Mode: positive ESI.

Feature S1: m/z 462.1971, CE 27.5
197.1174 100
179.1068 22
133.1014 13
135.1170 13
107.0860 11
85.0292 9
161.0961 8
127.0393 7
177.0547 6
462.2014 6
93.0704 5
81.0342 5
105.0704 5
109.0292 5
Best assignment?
C20H32NO11+; most likely C20H28O11 as [M+NH4]+. No structure assigned. Estimated probability 1.00.
Assigned peaks: 81.0342 C5H5O+; 85.0292 C4H5O2+; 93.0704 C7H9+; 105.0704 C8H9+; 107.0860 C8H11+; 109.0292 C6H5O2+; 127.0393 C6H7O3+; 133.1014 C10H13+; 135.1170 C10H15+; 161.0961 C11H13O+; 177.0547 C10H9O3+; 179.1068 C11H15O2+; 197.1174 C11H17O3+; 462.2014 precursor
Candidates for C20H28O11 [M+NH4]+, with the chance of each: CC1(C)CC(OC2OC(COC(=O)CC(=O)O)C(O)C(O)C2O)CC2(C)OC(=O)C=C12 (in silico): 0.12; none of these: 0.88

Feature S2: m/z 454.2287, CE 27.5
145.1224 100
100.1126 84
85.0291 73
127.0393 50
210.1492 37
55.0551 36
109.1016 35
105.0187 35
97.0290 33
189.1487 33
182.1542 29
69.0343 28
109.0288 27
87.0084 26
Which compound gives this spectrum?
Composition C19H36NO11+; not identified further. Estimated probability 0.95.
Assigned peaks: 55.0551 C4H7+; 69.0343 C4H5O+; 85.0291 C4H5O2+; 87.0084 C3H3O3+; 97.0290 C5H5O2+; 105.0187 C3H5O4+; 109.0288 C6H5O2+; 109.1016 C8H13+; 127.0393 C6H7O3+; 145.1224 C8H17O2+; 182.1542 C11H20NO+; 189.1487 C10H21O3+; 210.1492 C12H20NO2+

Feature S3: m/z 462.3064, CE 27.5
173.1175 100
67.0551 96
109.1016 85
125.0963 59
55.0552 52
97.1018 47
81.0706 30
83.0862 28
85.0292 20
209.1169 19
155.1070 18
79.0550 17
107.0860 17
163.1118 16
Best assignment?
C23H44NO8+; most likely C23H40O8 as [M+NH4]+. No structure assigned. Estimated probability 0.96.
Assigned peaks: 55.0552 C4H7+; 67.0551 C5H7+; 79.0550 C6H7+; 81.0706 C6H9+; 83.0862 C6H11+; 85.0292 C4H5O2+; 97.1018 C7H13+; 107.0860 C8H11+; 109.1016 C8H13+; 125.0963 C8H13O+; 155.1070 C9H15O2+; 163.1118 C11H15O+; 173.1175 C9H17O3+; 209.1169 C12H17O3+

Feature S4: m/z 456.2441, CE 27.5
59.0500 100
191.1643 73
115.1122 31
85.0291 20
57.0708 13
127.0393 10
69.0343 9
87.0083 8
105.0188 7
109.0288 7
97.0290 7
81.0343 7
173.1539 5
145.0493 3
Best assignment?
C19H38NO11+; most likely C19H34O11 as [M+NH4]+. No structure assigned. Estimated probability 0.99.
Assigned peaks: 57.0708 C4H9+; 59.0500 C3H7O+; 69.0343 C4H5O+; 81.0343 C5H5O+; 85.0291 C4H5O2+; 87.0083 C3H3O3+; 97.0290 C5H5O2+; 105.0188 C3H5O4+; 109.0288 C6H5O2+; 115.1122 C7H15O+; 127.0393 C6H7O3+; 173.1539 C10H21O2+; 191.1643 C10H23O3+

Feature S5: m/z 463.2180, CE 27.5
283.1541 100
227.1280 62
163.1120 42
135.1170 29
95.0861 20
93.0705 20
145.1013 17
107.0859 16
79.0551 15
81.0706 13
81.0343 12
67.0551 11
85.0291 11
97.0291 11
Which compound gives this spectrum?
C21H35O11+; most likely C21H34O11 as [M+H]+. No structure assigned. Estimated probability 0.80.
Assigned peaks: 67.0551 C5H7+; 79.0551 C6H7+; 81.0343 C5H5O+; 81.0706 C6H9+; 85.0291 C4H5O2+; 93.0705 C7H9+; 95.0861 C7H11+; 97.0291 C5H5O2+; 107.0859 C8H11+; 135.1170 C10H15+; 145.1013 C11H13+; 163.1120 C11H15O+; 227.1280 C12H19O4+; 283.1541 C15H23O5+

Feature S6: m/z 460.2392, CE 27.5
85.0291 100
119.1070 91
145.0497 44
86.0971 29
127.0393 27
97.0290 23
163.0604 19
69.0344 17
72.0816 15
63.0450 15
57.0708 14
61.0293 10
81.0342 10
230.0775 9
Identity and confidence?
Composition C18H38NO12+; not identified further. Class: Organooxygen compounds. Estimated probability 1.00.
Assigned peaks: 57.0708 C4H9+; 61.0293 C2H5O2+; 63.0450 C2H7O2+; 69.0344 C4H5O+; 81.0342 C5H5O+; 85.0291 C4H5O2+; 97.0290 C5H5O2+; 119.1070 C6H15O2+; 127.0393 C6H7O3+; 145.0497 C6H9O4+; 163.0604 C6H11O5+

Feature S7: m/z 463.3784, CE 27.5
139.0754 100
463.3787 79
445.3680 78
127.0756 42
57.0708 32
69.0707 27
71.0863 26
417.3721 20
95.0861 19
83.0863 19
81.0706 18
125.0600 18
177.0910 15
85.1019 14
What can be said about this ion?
Composition C29H51O4+; not identified further. Estimated probability 0.98.
Assigned peaks: 57.0708 C4H9+; 69.0707 C5H9+; 71.0863 C5H11+; 81.0706 C6H9+; 83.0863 C6H11+; 85.1019 C6H13+; 95.0861 C7H11+; 125.0600 C7H9O2+; 127.0756 C7H11O2+; 139.0754 C8H11O2+; 177.0910 C11H13O2+; 445.3680 C29H49O3+; 463.3787 precursor

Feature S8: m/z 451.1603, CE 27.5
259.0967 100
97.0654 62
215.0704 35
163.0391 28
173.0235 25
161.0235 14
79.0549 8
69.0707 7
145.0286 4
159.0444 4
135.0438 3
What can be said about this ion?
Ion formula probably C22H27O10+. Estimated probability 0.82.
Assigned peaks: 69.0707 C5H9+; 79.0549 C6H7+; 97.0654 C6H9O+; 145.0286 C9H5O2+; 159.0444 C10H7O2+; 161.0235 C9H5O3+; 163.0391 C9H7O3+; 215.0704 C13H11O3+; 259.0967 C15H15O4+

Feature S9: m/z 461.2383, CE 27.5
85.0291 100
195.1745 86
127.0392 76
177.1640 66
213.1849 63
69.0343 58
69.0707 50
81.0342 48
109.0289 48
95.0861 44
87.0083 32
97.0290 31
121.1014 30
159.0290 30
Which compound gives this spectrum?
Composition C22H37O10+; not identified further. Estimated probability 0.99.
Assigned peaks: 69.0343 C4H5O+; 69.0707 C5H9+; 81.0342 C5H5O+; 85.0291 C4H5O2+; 87.0083 C3H3O3+; 95.0861 C7H11+; 97.0290 C5H5O2+; 109.0289 C6H5O2+; 121.1014 C9H13+; 127.0392 C6H7O3+; 159.0290 C6H7O5+; 177.1640 C13H21+; 195.1745 C13H23O+; 213.1849 C13H25O2+

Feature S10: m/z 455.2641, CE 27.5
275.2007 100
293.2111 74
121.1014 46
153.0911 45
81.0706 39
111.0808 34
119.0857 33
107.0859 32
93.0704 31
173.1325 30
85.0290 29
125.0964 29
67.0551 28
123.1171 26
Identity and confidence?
Composition C24H39O8+; not identified further. Estimated probability 0.92.
Assigned peaks: 67.0551 C5H7+; 81.0706 C6H9+; 85.0290 C4H5O2+; 93.0704 C7H9+; 107.0859 C8H11+; 111.0808 C7H11O+; 119.0857 C9H11+; 121.1014 C9H13+; 123.1171 C9H15+; 125.0964 C8H13O+; 153.0911 C9H13O2+; 173.1325 C13H17+; 275.2007 C18H27O2+; 293.2111 C18H29O3+

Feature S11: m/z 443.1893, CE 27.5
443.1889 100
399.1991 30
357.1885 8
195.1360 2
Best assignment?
C19H32NaO10+; most likely C19H32O10 as [M+Na]+. No structure assigned. Estimated probability 0.99.
Assigned peaks: 195.1360 C10H20NaO2+; 357.1885 C16H30NaO7+; 399.1991 C18H32NaO8+; 443.1889 precursor

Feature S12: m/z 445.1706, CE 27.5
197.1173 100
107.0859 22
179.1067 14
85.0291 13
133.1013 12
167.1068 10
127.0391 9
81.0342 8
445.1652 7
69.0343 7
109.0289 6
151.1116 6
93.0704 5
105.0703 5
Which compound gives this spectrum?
C20H29O11+; most likely C20H28O11 as [M+H]+. No structure assigned. Estimated probability 0.98.
Assigned peaks: 69.0343 C4H5O+; 81.0342 C5H5O+; 85.0291 C4H5O2+; 93.0704 C7H9+; 105.0703 C8H9+; 107.0859 C8H11+; 109.0289 C6H5O2+; 127.0391 C6H7O3+; 133.1013 C10H13+; 151.1116 C10H15O+; 167.1068 C10H15O2+; 179.1067 C11H15O2+; 197.1173 C11H17O3+
Candidates for C20H28O11 [M+H]+, with the chance of each: CC1(C)CC(OC2OC(COC(=O)CC(=O)O)C(O)C(O)C2O)CC2(C)OC(=O)C=C12 (in silico): 0.11; none of these: 0.89

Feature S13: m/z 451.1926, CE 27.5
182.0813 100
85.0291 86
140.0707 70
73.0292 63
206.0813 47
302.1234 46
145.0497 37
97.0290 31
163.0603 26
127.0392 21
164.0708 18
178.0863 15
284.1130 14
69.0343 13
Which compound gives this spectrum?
C18H31N2O11+; most likely C18H27NO11 as [M+NH4]+. No structure assigned. Estimated probability 0.96.
Assigned peaks: 69.0343 C4H5O+; 73.0292 C3H5O2+; 85.0291 C4H5O2+; 97.0290 C5H5O2+; 127.0392 C6H7O3+; 140.0707 C7H10NO2+; 145.0497 C6H9O4+; 163.0603 C6H11O5+; 164.0708 C9H10NO2+; 178.0863 C10H12NO2+; 182.0813 C9H12NO3+; 206.0813 C11H12NO3+; 284.1130 C13H18NO6+; 302.1234 C13H20NO7+

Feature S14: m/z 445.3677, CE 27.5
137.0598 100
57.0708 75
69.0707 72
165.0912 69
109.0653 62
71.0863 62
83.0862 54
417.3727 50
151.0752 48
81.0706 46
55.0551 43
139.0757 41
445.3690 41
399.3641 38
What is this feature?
Composition C29H49O3+; not identified further. Class: Prenol lipids. Estimated probability 0.96.
Assigned peaks: 55.0551 C4H7+; 57.0708 C4H9+; 69.0707 C5H9+; 71.0863 C5H11+; 81.0706 C6H9+; 83.0862 C6H11+; 109.0653 C7H9O+; 137.0598 C8H9O2+; 139.0757 C8H11O2+; 151.0752 C9H11O2+; 165.0912 C10H13O2+; 399.3641 C28H47O+; 417.3727 C28H49O2+; 445.3690 precursor
Candidates for C29H48O3 [M+H]+, with the chance of each: Cc1c(OC=O)cc2c(c1C)OC(C)(CCCC(C)CCCC(C)CCCC(C)C)CC2: 0.08; Cc1cc2c(c(C)c1OC=O)CCC(C)(CCCC(C)CCCC(C)CCCC(C)C)O2: 0.05; CC(=O)Oc1cc(C)c2c(c1)CCC(C)(CCCC(C)CCCC(C)CCCC(C)C)O2: 0.04; Cc1c(C)c2c(c(C=O)c1O)CCC(C)(CCCC(C)CCCC(C)CCCC(C)C)O2: 0.04; none of these: 0.79

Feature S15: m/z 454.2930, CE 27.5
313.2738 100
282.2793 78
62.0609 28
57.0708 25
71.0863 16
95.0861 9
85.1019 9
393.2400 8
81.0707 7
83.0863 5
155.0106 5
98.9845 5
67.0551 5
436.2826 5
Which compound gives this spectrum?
LPE 16:0, C21H44NO7P, [M+H]+; lysophosphatidylethanolamine by its class-specific fragments. The spectrum gives chain length, not branching or attachment site.
Assigned peaks: 57.0708 C4H9+; 62.0609 C2H8NO+; 67.0551 C5H7+; 71.0863 C5H11+; 81.0707 C6H9+; 83.0863 C6H11+; 85.1019 C6H13+; 95.0861 C7H11+; 98.9845 H4O4P+; 155.0106 C3H8O5P+; 282.2793 C18H36NO+; 313.2738 C19H37O3+; 393.2400 C19H38O6P+; 436.2826 C21H43NO6P+

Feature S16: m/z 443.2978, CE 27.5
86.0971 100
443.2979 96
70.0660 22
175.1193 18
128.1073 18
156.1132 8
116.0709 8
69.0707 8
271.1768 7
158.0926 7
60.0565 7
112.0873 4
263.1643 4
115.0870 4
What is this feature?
C20H39N6O5+; most likely C20H38N6O5 as [M+H]+. No structure assigned. Estimated probability 0.99.
Assigned peaks: 69.0707 C5H9+; 70.0660 C4H8N+; 86.0971 C5H12N+; 112.0873 C5H10N3+; 116.0709 C5H10NO2+; 128.1073 C7H14NO+; 156.1132 C7H14N3O+; 158.0926 C6H12N3O2+; 175.1193 C6H15N4O2+; 263.1643 C16H23O3+; 271.1768 C12H23N4O3+; 443.2979 precursor
Candidates for C20H38N6O5 [M+H]+, with the chance of each: Leupeptin acid, CC(=O)NC(CC(C)C)C(=O)NC(CC(C)C)C(=O)NC(CCCN=C(N)N)C(=O)O: 0.30; none of these: 0.70

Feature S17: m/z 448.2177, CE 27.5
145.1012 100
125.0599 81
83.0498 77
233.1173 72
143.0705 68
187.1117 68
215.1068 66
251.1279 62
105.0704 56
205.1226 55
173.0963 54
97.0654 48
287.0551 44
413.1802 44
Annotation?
C20H34NO10+; most likely C20H30O10 as [M+NH4]+. No structure assigned. Estimated probability 0.98.
Assigned peaks: 83.0498 C5H7O+; 97.0654 C6H9O+; 105.0704 C8H9+; 125.0599 C7H9O2+; 143.0705 C7H11O3+; 145.1012 C11H13+; 173.0963 C12H13O+; 187.1117 C13H15O+; 205.1226 C13H17O2+; 215.1068 C14H15O2+; 233.1173 C14H17O3+; 251.1279 C14H19O4+; 413.1802 C20H29O9+
Candidates for C20H30O10 [M+NH4]+, with the chance of each: CC(C=CC(=O)O)=CC=CCC(OC1OC(CO)C(O)C(O)C1O)C(C)CC(=O)O: 0.13; none of these: 0.87

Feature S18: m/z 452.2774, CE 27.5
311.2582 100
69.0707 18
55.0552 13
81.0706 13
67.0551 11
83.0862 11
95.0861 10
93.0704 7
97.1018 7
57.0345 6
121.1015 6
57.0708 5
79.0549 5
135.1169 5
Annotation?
[M+H]+ of LPE 16:1, C21H42NO7P (rule-based lipid annotation).
Assigned peaks: 55.0552 C4H7+; 57.0345 C3H5O+; 57.0708 C4H9+; 67.0551 C5H7+; 69.0707 C5H9+; 79.0549 C6H7+; 81.0706 C6H9+; 83.0862 C6H11+; 93.0704 C7H9+; 95.0861 C7H11+; 97.1018 C7H13+; 121.1015 C9H13+; 135.1169 C10H15+; 311.2582 C19H35O3+

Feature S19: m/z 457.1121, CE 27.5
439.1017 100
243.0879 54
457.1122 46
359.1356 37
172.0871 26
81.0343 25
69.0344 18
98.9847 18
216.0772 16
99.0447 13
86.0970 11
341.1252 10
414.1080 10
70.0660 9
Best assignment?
flavin mononucleotide, C17H21N4O9P, [M+H]+, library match (level 2). SMILES Cc1cc2nc3c(=O)[nH]c(=O)nc-3n(CC(O)C(O)C(O)COP(=O)(O)O)c2cc1C. Class: Nucleosides, nucleotides, and analogues > Flavin nucleotides.
Assigned peaks: 69.0344 C4H5O+; 70.0660 C4H8N+; 81.0343 C5H5O+; 98.9847 H4O4P+; 99.0447 C5H7O2+; 172.0871 C10H10N3+; 216.0772 C11H10N3O2+; 359.1356 C17H19N4O5+; 414.1080 C16H21N3O8P+; 439.1017 C17H20N4O8P+; 457.1122 precursor

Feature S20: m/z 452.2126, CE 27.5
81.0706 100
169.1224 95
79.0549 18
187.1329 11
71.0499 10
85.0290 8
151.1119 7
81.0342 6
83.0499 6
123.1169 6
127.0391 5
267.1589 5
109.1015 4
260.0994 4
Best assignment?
C19H34NO11+; most likely C19H30O11 as [M+NH4]+. No structure assigned. Estimated probability 0.98.
Assigned peaks: 71.0499 C4H7O+; 79.0549 C6H7+; 81.0342 C5H5O+; 81.0706 C6H9+; 83.0499 C5H7O+; 85.0290 C4H5O2+; 109.1015 C8H13+; 123.1169 C9H15+; 127.0391 C6H7O3+; 151.1119 C10H15O+; 169.1224 C10H17O2+; 187.1329 C10H19O3+; 267.1589 C15H23O4+

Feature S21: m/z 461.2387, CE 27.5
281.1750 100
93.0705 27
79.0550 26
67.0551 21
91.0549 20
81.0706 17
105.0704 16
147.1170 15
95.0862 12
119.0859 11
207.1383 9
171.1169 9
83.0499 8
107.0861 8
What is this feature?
C22H37O10+; most likely C22H36O10 as [M+H]+. No structure assigned. Estimated probability 0.94.
Assigned peaks: 67.0551 C5H7+; 79.0550 C6H7+; 81.0706 C6H9+; 83.0499 C5H7O+; 91.0549 C7H7+; 93.0705 C7H9+; 95.0862 C7H11+; 105.0704 C8H9+; 107.0861 C8H11+; 119.0859 C9H11+; 147.1170 C11H15+; 171.1169 C13H15+; 207.1383 C13H19O2+; 281.1750 C16H25O4+

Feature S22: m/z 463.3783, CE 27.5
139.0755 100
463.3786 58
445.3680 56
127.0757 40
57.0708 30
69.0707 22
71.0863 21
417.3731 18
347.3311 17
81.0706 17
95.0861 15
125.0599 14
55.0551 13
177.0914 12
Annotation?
Composition C29H51O4+; not identified further. Estimated probability 0.98.
Assigned peaks: 55.0551 C4H7+; 57.0708 C4H9+; 69.0707 C5H9+; 71.0863 C5H11+; 81.0706 C6H9+; 95.0861 C7H11+; 125.0599 C7H9O2+; 127.0757 C7H11O2+; 139.0755 C8H11O2+; 177.0914 C11H13O2+; 347.3311 C24H43O+; 417.3731 C28H49O2+; 445.3680 C29H49O3+; 463.3786 precursor

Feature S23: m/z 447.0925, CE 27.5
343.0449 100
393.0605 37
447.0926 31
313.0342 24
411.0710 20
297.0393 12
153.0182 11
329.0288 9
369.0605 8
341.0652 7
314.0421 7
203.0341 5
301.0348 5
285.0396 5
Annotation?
C21H19O11+; most likely C21H18O11 as [M+H]+. No structure assigned. Estimated probability 1.00.
Assigned peaks: 153.0182 C7H5O4+; 203.0341 C11H7O4+; 285.0396 C15H9O6+; 297.0393 C16H9O6+; 301.0348 C15H9O7+; 313.0342 C16H9O7+; 343.0449 C17H11O8+; 369.0605 C19H13O8+; 393.0605 C21H13O8+; 411.0710 C21H15O9+; 447.0926 precursor

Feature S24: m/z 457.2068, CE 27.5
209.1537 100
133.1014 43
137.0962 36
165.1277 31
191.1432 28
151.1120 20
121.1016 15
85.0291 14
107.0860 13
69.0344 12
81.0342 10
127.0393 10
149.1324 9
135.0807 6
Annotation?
Composition C22H33O10+; not identified further. Class: Fatty Acyls. Estimated probability 1.00.
Assigned peaks: 69.0344 C4H5O+; 81.0342 C5H5O+; 85.0291 C4H5O2+; 107.0860 C8H11+; 121.1016 C9H13+; 127.0393 C6H7O3+; 133.1014 C10H13+; 135.0807 C9H11O+; 137.0962 C9H13O+; 149.1324 C11H17+; 151.1120 C10H15O+; 165.1277 C11H17O+; 191.1432 C13H19O+; 209.1537 C13H21O2+

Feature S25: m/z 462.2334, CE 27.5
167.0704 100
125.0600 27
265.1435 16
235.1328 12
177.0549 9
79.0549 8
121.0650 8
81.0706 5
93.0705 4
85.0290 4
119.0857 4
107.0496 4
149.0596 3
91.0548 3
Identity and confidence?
Ion formula probably C21H36NO10+. Estimated probability 0.81.
Assigned peaks: 79.0549 C6H7+; 81.0706 C6H9+; 93.0705 C7H9+; 121.0650 C8H9O+; 125.0600 C7H9O2+; 167.0704 C9H11O3+; 177.0549 C10H9O3+; 235.1328 C14H19O3+; 265.1435 C15H21O4+
Candidates for C21H32O10 [M+NH4]+, with the chance of each: CC1C(O)C2OC(C)(C)OC23C=COC(OC2OC4COC(C)(C)OC4C(O)C2O)C13: 0.06; CC1(C)OCC2OC(OC3OC=CC4C(O)CC5(COC(C)(C)O5)C34)C(O)C(O)C2O1: 0.04; none of these: 0.90

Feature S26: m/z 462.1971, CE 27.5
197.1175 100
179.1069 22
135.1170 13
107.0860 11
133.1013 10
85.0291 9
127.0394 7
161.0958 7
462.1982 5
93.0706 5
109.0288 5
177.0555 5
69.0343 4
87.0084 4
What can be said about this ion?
C20H32NO11+; most likely C20H28O11 as [M+NH4]+. No structure assigned. Estimated probability 1.00.
Assigned peaks: 85.0291 C4H5O2+; 93.0706 C7H9+; 107.0860 C8H11+; 109.0288 C6H5O2+; 127.0394 C6H7O3+; 133.1013 C10H13+; 135.1170 C10H15+; 161.0958 C11H13O+; 177.0555 C10H9O3+; 179.1069 C11H15O2+; 197.1175 C11H17O3+; 462.1982 precursor
Candidates for C20H28O11 [M+NH4]+, with the chance of each: CC1(C)CC(OC2OC(COC(=O)CC(=O)O)C(O)C(O)C2O)CC2(C)OC(=O)C=C12 (in silico): 0.12; none of these: 0.88

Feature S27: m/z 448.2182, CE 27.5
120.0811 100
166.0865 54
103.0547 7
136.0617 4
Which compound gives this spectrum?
Level 4: C20H34NO10+.
Assigned peaks: 103.0547 C8H7+; 166.0865 C9H12NO2+

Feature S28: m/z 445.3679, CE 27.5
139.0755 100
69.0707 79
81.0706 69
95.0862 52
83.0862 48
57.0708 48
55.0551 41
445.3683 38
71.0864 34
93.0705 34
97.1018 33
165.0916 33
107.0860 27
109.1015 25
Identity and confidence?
Composition C29H49O3+; not identified further. Estimated probability 0.98.
Assigned peaks: 55.0551 C4H7+; 57.0708 C4H9+; 69.0707 C5H9+; 71.0864 C5H11+; 81.0706 C6H9+; 83.0862 C6H11+; 93.0705 C7H9+; 95.0862 C7H11+; 97.1018 C7H13+; 107.0860 C8H11+; 109.1015 C8H13+; 139.0755 C8H11O2+; 165.0916 C10H13O2+; 445.3683 precursor
Candidates for C29H48O3 [M+H]+, with the chance of each: Cc1c(C)c2c(c(C=O)c1O)CCC(C)(CCCC(C)CCCC(C)CCCC(C)C)O2: 0.08; CC(=CCC1=C(C)C(=O)C2(C)OC2(C)C1=O)CCCC(C)CCCC(C)CCCC(C)C: 0.04; none of these: 0.88

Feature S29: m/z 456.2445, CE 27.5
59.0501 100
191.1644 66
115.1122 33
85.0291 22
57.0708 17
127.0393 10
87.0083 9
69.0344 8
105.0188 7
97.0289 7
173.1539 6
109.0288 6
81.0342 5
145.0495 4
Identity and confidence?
C19H38NO11+; most likely C19H34O11 as [M+NH4]+. No structure assigned. Class: Fatty Acyls. Estimated probability 0.99.
Assigned peaks: 57.0708 C4H9+; 59.0501 C3H7O+; 69.0344 C4H5O+; 81.0342 C5H5O+; 85.0291 C4H5O2+; 87.0083 C3H3O3+; 97.0289 C5H5O2+; 105.0188 C3H5O4+; 109.0288 C6H5O2+; 115.1122 C7H15O+; 127.0393 C6H7O3+; 145.0495 C6H9O4+; 173.1539 C10H21O2+; 191.1644 C10H23O3+

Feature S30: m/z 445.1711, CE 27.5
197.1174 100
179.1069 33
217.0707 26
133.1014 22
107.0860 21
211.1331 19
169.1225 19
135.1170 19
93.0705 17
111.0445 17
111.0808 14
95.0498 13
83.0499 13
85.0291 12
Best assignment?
C20H29O11+; most likely C20H28O11 as [M+H]+. No structure assigned. Estimated probability 0.92.
Assigned peaks: 83.0499 C5H7O+; 85.0291 C4H5O2+; 93.0705 C7H9+; 95.0498 C6H7O+; 107.0860 C8H11+; 111.0445 C6H7O2+; 111.0808 C7H11O+; 133.1014 C10H13+; 135.1170 C10H15+; 169.1225 C10H17O2+; 179.1069 C11H15O2+; 197.1174 C11H17O3+; 211.1331 C12H19O3+; 217.0707 C9H13O6+
Candidates for C20H28O11 [M+H]+, with the chance of each: CC1(C)CC(OC2OC(COC(=O)CC(=O)O)C(O)C(O)C2O)CC2(C)OC(=O)C=C12 (in silico): 0.11; none of these: 0.89

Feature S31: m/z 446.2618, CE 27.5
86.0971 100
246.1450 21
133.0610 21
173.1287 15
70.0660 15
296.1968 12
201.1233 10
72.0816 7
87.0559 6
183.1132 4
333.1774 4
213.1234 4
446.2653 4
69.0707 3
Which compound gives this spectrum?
C19H36N5O7+; most likely C19H35N5O7 as [M+H]+. No structure assigned. Estimated probability 0.98.
Assigned peaks: 70.0660 C4H8N+; 72.0816 C4H10N+; 86.0971 C5H12N+; 87.0559 C3H7N2O+; 133.0610 C4H9N2O3+; 173.1287 C8H17N2O2+; 201.1233 C9H17N2O3+; 246.1450 C10H20N3O4+; 296.1968 C15H26N3O3+; 446.2653 precursor

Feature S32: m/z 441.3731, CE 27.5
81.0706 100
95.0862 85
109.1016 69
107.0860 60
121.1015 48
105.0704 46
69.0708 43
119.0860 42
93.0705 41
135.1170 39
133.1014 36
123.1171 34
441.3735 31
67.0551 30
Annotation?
Composition C30H49O2+; not identified further. Class: Prenol lipids. Estimated probability 1.00.
Assigned peaks: 67.0551 C5H7+; 69.0708 C5H9+; 81.0706 C6H9+; 93.0705 C7H9+; 95.0862 C7H11+; 105.0704 C8H9+; 107.0860 C8H11+; 109.1016 C8H13+; 119.0860 C9H11+; 121.1015 C9H13+; 123.1171 C9H15+; 133.1014 C10H13+; 135.1170 C10H15+; 441.3735 precursor
Candidates for C30H48O2 [M+H]+, with the chance of each: allobetulone, CC1(C)CCC23CCC4(C)C(CCC5C6(C)CCC(=O)C(C)(C)C6CCC54C)C2C1OC3: 0.08; Betulinaldehyde, C=C(C)C1CCC2(C=O)CCC3(C)C(CCC4C5(C)CCC(O)C(C)(C)C5CCC43C)C12: 0.04; CC1(C)CCC23CCC4(C)C(CCC5C6(C)C(=O)CCC(C)(C)C6CCC54C)C2C1OC3: 0.04; C=C(C=O)C1CCC2(C)CCC3(C)C(CCC4C5(C)CCC(O)C(C)(C)C5CCC43C)C12: 0.03; none of these: 0.81

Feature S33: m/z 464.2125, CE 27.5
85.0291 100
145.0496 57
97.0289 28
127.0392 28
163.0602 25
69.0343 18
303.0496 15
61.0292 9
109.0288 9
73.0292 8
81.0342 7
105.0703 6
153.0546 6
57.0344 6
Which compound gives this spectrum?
C20H34NO11+; most likely C20H30O11 as [M+NH4]+. No structure assigned. Class: Organooxygen compounds. Estimated probability 0.97.
Assigned peaks: 57.0344 C3H5O+; 61.0292 C2H5O2+; 69.0343 C4H5O+; 73.0292 C3H5O2+; 81.0342 C5H5O+; 85.0291 C4H5O2+; 97.0289 C5H5O2+; 105.0703 C8H9+; 109.0288 C6H5O2+; 127.0392 C6H7O3+; 145.0496 C6H9O4+; 153.0546 C8H9O3+; 163.0602 C6H11O5+
Candidates for C20H30O11 [M+NH4]+, with the chance of each: OCC1OC(OCC2OC(OCCc3ccccc3)C(O)C(O)C2O)C(O)C(O)C1O: 0.13; Phenethyl sophoroside, OCC1OC(OC2C(OCCc3ccccc3)OC(CO)C(O)C2O)C(O)C(O)C1O: 0.07; none of these: 0.80

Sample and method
Organism listed for the study: Calystegia hederacea
Instrument: Q Exactive
Study: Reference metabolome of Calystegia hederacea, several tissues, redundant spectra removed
